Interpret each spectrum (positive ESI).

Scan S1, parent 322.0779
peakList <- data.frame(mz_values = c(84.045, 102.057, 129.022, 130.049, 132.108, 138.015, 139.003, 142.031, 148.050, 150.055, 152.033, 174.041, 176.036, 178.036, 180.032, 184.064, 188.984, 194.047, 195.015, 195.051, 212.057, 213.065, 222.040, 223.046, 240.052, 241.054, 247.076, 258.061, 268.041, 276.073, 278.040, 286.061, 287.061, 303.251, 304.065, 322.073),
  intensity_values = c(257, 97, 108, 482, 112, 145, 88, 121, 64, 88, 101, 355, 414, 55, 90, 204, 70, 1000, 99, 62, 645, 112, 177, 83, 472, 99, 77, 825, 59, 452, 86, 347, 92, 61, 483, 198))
C11H16NO10+; most likely C11H15NO10 as [M+H]+. No structure assigned. Confidence 0.95. Elutes at 0.4 min.
Peaks: m/z 304.065 C11H14NO9+ loss of H2O; m/z 276.073 C10H14NO8+ loss of CH2O2; m/z 258.061 C10H12NO7+ loss of CH2O2 + H2O; m/z 240.052 C10H10NO6+ loss of CH6O4; m/z 222.040 C10H8NO5+; m/z 212.057 C9H10NO5+; m/z 195.015 C5H7O8+; m/z 194.047 C9H8NO4+; m/z 178.036 C5H8NO6+; m/z 176.036 C9H6NO3+; m/z 174.041 C6H8NO5+; m/z 152.033 C7H6NO3+; m/z 150.055 C8H8NO2+; m/z 130.049 C5H8NO3+; m/z 102.057 C4H8NO2+; m/z 84.045 C4H6NO+
Candidates for C11H15NO10 [M+H]+, with the chance of each: O=C(O)CCC(NC(=O)CC(O)(CC(=O)O)C(=O)O)C(=O)O: 0.37; O=C(O)CCC(NC(=O)C(O)(CC(=O)O)CC(=O)O)C(=O)O: 0.11; NC(CCC(=O)O)C(=O)OC(CC(=O)O)(CC(=O)O)C(=O)O: 0.06; other: 0.46

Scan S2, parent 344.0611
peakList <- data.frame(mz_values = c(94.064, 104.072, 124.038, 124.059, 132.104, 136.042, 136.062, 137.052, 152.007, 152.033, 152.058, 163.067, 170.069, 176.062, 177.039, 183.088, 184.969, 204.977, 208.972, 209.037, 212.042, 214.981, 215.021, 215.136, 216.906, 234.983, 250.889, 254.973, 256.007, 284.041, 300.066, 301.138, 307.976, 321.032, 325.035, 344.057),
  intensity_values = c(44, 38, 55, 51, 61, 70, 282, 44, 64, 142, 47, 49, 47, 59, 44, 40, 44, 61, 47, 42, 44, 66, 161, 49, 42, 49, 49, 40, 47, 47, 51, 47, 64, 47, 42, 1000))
C11H15NNaO10+; most likely C11H15NO10 as [M+Na]+. No structure assigned. Class: Carboxylic acids and derivatives. This ion alone may not settle the call. Confidence 0.93. Elutes at 0.4 min.
Peaks: m/z 344.057 precursor; m/z 254.973 C7H4NaO9+ loss of C4H11NO; m/z 215.021 C8H7O7+; m/z 212.042 C5H10NO8+; m/z 184.969 C4H2NaO7+; m/z 136.062 C4H10NO4+; m/z 124.059 C3H10NO4+; m/z 124.038 C4H7NNaO2+; m/z 104.072 C4H10NO2+

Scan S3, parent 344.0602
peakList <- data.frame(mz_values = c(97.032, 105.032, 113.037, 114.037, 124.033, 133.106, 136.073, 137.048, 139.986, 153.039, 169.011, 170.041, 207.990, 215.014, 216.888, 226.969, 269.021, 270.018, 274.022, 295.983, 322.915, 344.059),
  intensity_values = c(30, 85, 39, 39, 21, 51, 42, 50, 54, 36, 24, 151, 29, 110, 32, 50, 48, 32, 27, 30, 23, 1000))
No annotation. Elutes at 0.5 min.

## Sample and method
Organism or sample type: Mus musculus
Instrument: maXis
Treatment: saline, Streptococcus
Material: fetal brain
Project: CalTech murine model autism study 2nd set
